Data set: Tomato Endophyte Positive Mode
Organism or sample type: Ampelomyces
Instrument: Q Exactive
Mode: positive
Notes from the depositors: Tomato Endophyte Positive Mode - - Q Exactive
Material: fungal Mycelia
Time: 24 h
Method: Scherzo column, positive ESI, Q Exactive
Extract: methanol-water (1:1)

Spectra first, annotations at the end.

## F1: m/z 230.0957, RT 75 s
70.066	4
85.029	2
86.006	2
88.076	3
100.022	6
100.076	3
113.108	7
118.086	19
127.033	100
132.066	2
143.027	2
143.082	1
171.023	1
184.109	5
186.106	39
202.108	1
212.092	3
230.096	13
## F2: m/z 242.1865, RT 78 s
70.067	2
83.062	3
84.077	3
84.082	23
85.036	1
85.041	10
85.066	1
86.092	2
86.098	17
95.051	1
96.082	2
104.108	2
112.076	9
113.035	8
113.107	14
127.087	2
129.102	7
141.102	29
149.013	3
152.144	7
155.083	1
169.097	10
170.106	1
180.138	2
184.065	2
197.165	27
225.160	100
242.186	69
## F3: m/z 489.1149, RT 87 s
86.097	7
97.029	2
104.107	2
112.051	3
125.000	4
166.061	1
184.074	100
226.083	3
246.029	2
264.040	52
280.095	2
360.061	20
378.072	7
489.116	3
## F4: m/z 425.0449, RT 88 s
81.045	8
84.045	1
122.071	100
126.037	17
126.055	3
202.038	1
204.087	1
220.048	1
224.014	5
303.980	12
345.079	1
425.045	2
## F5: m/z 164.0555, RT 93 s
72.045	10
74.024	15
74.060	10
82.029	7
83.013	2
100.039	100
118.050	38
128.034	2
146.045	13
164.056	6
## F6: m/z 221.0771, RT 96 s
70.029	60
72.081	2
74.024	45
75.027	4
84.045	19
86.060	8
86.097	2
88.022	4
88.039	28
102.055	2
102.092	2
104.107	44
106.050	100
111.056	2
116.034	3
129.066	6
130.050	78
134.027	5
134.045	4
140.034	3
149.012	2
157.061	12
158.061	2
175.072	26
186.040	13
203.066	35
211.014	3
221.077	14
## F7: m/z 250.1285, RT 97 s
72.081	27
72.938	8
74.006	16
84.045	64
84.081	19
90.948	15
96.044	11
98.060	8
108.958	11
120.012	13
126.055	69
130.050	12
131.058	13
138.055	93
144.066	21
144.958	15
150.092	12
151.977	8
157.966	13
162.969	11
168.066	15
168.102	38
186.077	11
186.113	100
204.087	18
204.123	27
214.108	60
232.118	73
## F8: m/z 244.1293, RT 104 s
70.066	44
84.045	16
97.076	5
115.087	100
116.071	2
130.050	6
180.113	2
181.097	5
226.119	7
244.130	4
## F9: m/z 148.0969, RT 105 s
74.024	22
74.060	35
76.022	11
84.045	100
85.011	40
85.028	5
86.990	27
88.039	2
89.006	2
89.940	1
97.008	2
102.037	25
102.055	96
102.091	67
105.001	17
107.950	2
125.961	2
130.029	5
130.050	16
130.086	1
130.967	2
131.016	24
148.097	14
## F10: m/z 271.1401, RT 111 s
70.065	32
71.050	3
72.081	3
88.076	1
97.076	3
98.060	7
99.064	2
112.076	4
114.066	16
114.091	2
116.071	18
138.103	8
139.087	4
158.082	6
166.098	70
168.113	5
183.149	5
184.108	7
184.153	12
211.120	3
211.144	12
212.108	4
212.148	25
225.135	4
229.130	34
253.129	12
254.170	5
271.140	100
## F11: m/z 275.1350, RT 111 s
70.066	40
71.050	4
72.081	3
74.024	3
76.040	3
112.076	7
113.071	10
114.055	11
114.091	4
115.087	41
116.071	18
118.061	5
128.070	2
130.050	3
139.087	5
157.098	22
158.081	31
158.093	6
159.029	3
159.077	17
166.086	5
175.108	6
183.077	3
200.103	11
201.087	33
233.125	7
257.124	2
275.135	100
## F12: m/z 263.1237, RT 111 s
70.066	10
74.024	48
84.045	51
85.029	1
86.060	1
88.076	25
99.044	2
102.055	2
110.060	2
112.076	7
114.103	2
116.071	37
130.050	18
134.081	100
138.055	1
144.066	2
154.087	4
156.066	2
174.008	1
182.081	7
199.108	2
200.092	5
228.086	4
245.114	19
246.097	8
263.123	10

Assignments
F1 (230.0957): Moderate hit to Ergothioneine, [nH]1cc(CC(C(=O)[O-])[N+](C)(C)C)[nH]c1=S; C9H15N3O2S as [M+H]+. The formula is firmer than the structure.
Fragment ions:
- m/z 86.006 C3H4NS+
- m/z 100.022 C4H6NS+
- m/z 127.033 C5H7N2S+
- m/z 143.027 C5H7N2OS+ loss of C4H9NO
- m/z 171.023 C6H7N2O2S+ loss of C3H9N
- m/z 186.106 C8H16N3S+ loss of CO2
- m/z 230.096 precursor
F2 (242.1865): Likely formula C12H23N3O2 ([M+H]+, ion C12H24N3O2+).
Possible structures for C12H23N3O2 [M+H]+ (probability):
- 0.22 3-(4-aminobutyl)-6-(2-methylpropyl)piperazine-2,5-dione, CC(C)CC1NC(=O)C(CCCCN)NC1=O
- 0.10 3-(4-aminobutyl)-6-[(2S)-butan-2-yl]piperazine-2,5-dione, CCC(C)C1NC(=O)C(CCCCN)NC1=O (in silico)
- 0.68 other
Fragment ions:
- m/z 112.076 C6H10NO+
- m/z 113.035 C4H5N2O2+
- m/z 113.107 C6H13N2+
- m/z 129.102 C6H13N2O+
- m/z 141.102 C7H13N2O+
- m/z 152.144 C10H18N+ loss of C2H6N2O2
- m/z 169.097 C8H13N2O2+ loss of C4H11N
- m/z 197.165 C11H21N2O+ loss of CH3NO
- m/z 225.160 C12H21N2O2+ loss of NH3
- m/z 242.186 precursor
F3 (489.1149): Level 2: Citicoline | C14H26N4O11P2 | [M+H]+ | C[N+](C)(C)CCOP(=O)(O)OP(=O)([O-])OCC1OC(n2ccc(=N)nc2O)C(O)C1O.
Fragment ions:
- m/z 86.097 C5H12N+
- m/z 97.029 C5H5O2+
- m/z 104.107 C5H14NO+ choline
- m/z 112.051 C4H6N3O+ (*n1ccc(=N)nc1O)
- m/z 125.000 C2H6O4P+
- m/z 166.061 C7H8N3O2+
- m/z 184.074 C5H15NO4P+ phosphocholine head group
- m/z 226.083 C9H12N3O4+ (*CC1OC(n2ccc(=N)nc2O)C(O)C1O)
- m/z 280.095 C10H19NO6P+
- m/z 360.061 C10H20NO9P2+
- m/z 378.072 C10H22NO10P2+
- m/z 489.116 precursor
F4 (425.0449): Composition C12H19N4O7P2S+; not identified further.
Possible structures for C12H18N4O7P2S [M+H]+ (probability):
- 0.30 Thiamine pyrophosphate, Cc1ncc(C[n+]2csc(CCOP(=O)([O-])OP(=O)(O)O)c2C)c(N)n1
- 0.70 other
Fragment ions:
- m/z 81.045 C4H5N2+
- m/z 122.071 C6H8N3+
- m/z 126.037 C6H8NS+
- m/z 425.045 precursor
F5 (164.0555): Composition C5H10NO5+; not identified further. Confidence 1.00.
Fragment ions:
- m/z 72.045 C3H6NO+ loss of C2H4O4
- m/z 74.024 C2H4NO2+ loss of C3H6O3
- m/z 74.060 C3H8NO+ loss of C2H2O4
- m/z 82.029 C4H4NO+ loss of CH6O4
- m/z 100.039 C4H6NO2+ loss of CH2O2 + H2O
- m/z 118.050 C4H8NO3+ loss of CH2O2
- m/z 146.045 C5H8NO4+ loss of H2O
- m/z 164.056 precursor
F6 (221.0771): Likely formula C7H12N2O6 ([M+H]+, ion C7H13N2O6+). Confidence 0.98.
Possible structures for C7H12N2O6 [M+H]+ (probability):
- 0.37 beta-Aspartylserine, NC(CC(=O)NC(CO)C(=O)O)C(=O)O
- 0.04 Asp-Ser, NC(CC(=O)O)C(=O)NC(CO)C(=O)O
- 0.59 other
Fragment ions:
- m/z 70.029 C3H4NO+
- m/z 74.024 C2H4NO2+
- m/z 84.045 C4H6NO+
- m/z 86.060 C4H8NO+
- m/z 88.039 C3H6NO2+
- m/z 106.050 C3H8NO3+
- m/z 129.066 C5H9N2O2+ loss of C2H4O4
- m/z 130.050 C5H8NO3+ loss of C2H5NO3
- m/z 157.061 C6H9N2O3+ loss of CH2O2 + H2O
- m/z 175.072 C6H11N2O4+ loss of CH2O2
- m/z 186.040 C7H8NO5+ loss of H2O + NH3
- m/z 203.066 C7H11N2O5+ loss of H2O
- m/z 221.077 precursor
F7 (250.1285): Likely formula C10H19NO6 ([M+H]+, ion C10H20NO6+).
Fragment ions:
- m/z 72.081 C4H10N+
- m/z 84.045 C4H6NO+
- m/z 84.081 C5H10N+
- m/z 96.044 C5H6NO+
- m/z 98.060 C5H8NO+
- m/z 126.055 C6H8NO2+
- m/z 130.050 C5H8NO3+
- m/z 138.055 C7H8NO2+
- m/z 144.066 C6H10NO3+
- m/z 150.092 C9H12NO+
- m/z 168.066 C8H10NO3+ loss of C2H10O3
- m/z 168.102 C9H14NO2+ loss of CH6O4
- m/z 186.113 C9H16NO3+ loss of CH2O2 + H2O
- m/z 204.087 C8H14NO5+ loss of C2H6O
- m/z 204.123 C9H18NO4+ loss of CH2O2
- m/z 214.108 C10H16NO4+ loss of 2 H2O
- m/z 232.118 C10H18NO5+ loss of H2O
F8 (244.1293): Likely formula C10H17N3O4 ([M+H]+, ion C10H18N3O4+). Class: Carboxylic acids and derivatives. Confidence 0.75.
Possible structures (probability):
- 0.14 NC(CCC(=O)NC1CCCNC1=O)C(=O)O as [M+H]+ (in silico)
- 0.08 Prolyl-Gamma-glutamate, NC(CCC(=O)NC(=O)C1CCCN1)C(=O)O as [M+H]+
- 0.03 N5-((S)-4-Amino-1-carboxybutyl)-glutamine, NCCCC(NC(=O)CCC(N)C(=O)O)C(=O)O as [M+H-H2O]+
- 0.75 other
Fragment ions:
- m/z 70.066 C4H8N+
- m/z 84.045 C4H6NO+
- m/z 97.076 C5H9N2+
- m/z 115.087 C5H11N2O+
- m/z 130.050 C5H8NO3+
- m/z 181.097 C9H13N2O2+ loss of CH5NO2
- m/z 226.119 C10H16N3O3+ loss of H2O
- m/z 244.130 precursor
F9 (148.0969): Composition C6H14NO3+; not identified further. Confidence 1.00.
Fragment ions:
- m/z 74.024 C2H4NO2+ loss of C4H10O
- m/z 74.060 C3H8NO+ loss of C3H6O2
- m/z 84.045 C4H6NO+ loss of C2H8O2
- m/z 85.028 C4H5O2+ loss of C2H9NO
- m/z 102.055 C4H8NO2+ loss of C2H6O
- m/z 102.091 C5H12NO+ loss of CH2O2
- m/z 148.097 precursor
F10 (271.1401): Likely formula C11H18N4O4 ([M+H]+, ion C11H19N4O4+).
Possible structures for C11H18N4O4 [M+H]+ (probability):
- 0.20 CC(=O)NC(CCCN=C1NC(=O)C(C)N1)C(=O)O (in silico)
- 0.80 other
Fragment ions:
- m/z 70.065 C4H8N+
- m/z 98.060 C5H8NO+
- m/z 112.076 C6H10NO+
- m/z 114.066 C4H8N3O+
- m/z 116.071 C5H10NO2+
- m/z 138.103 C7H12N3+
- m/z 139.087 C7H11N2O+
- m/z 158.082 C7H12NO3+
- m/z 166.098 C8H12N3O+
- m/z 168.113 C8H14N3O+
- m/z 183.149 C10H19N2O+ loss of CN2O3
- m/z 184.108 C8H14N3O2+ loss of C3H5NO2
- m/z 211.120 C9H15N4O2+ loss of C2H4O2
- m/z 225.135 C10H17N4O2+ loss of CH2O2
- m/z 229.130 C9H17N4O3+ loss of C2H2O
- m/z 253.129 C11H17N4O3+ loss of H2O
- m/z 271.140 precursor
F11 (275.1350): Likely formula C10H18N4O5 ([M+H]+, ion C10H19N4O5+).
Fragment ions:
- m/z 70.066 C4H8N+
- m/z 71.050 C4H7O+
- m/z 72.081 C4H10N+
- m/z 74.024 C2H4NO2+
- m/z 76.040 C2H6NO2+
- m/z 112.076 C6H10NO+
- m/z 113.071 C5H9N2O+
- m/z 114.055 C5H8NO2+
- m/z 114.091 C6H12NO+
- m/z 115.087 C5H11N2O+
- m/z 116.071 C5H10NO2+
- m/z 118.061 C3H8N3O2+
- m/z 128.070 C6H10NO2+
- m/z 130.050 C5H8NO3+
- m/z 139.087 C7H11N2O+
- m/z 157.098 C7H13N2O2+
- m/z 158.081 C7H12NO3+
- m/z 158.093 C6H12N3O2+
- m/z 159.029 C6H7O5+
- m/z 159.077 C6H11N2O3+
- m/z 166.086 C9H12NO2+
- m/z 175.108 C7H15N2O3+
- m/z 183.077 C8H11N2O3+ loss of C2H8N2O2
- m/z 200.103 C8H14N3O3+ loss of C2H5NO2
- m/z 201.087 C8H13N2O4+ loss of C2H6N2O
- m/z 233.125 C8H17N4O4+ loss of C2H2O
- m/z 257.124 C10H17N4O4+ loss of H2O
- m/z 275.135 precursor
F12 (263.1237): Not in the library, but it fragments like Glu-Thr (CC(O)C(NC(=O)C(N)CCC(=O)O)C(=O)O) offset by +14.0157 = +CH2. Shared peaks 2, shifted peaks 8. Ion C10H19N2O6+, neutral C10H18N2O6. The scaffold is a hypothesis.
Fragment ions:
- m/z 70.066 C4H8N+
- m/z 84.045 C4H6NO+
- m/z 88.076 C4H10NO+
- m/z 102.055 C4H8NO2+
- m/z 116.071 C5H10NO2+
- m/z 130.050 C5H8NO3+
- m/z 134.081 C5H12NO3+
- m/z 144.066 C6H10NO3+
- m/z 154.087 C8H12NO2+
- m/z 182.081 C9H12NO3+ loss of CH7NO3
- m/z 199.108 C9H15N2O3+ loss of CH2O2 + H2O
- m/z 245.114 C10H17N2O5+ loss of H2O
- m/z 263.123 precursor
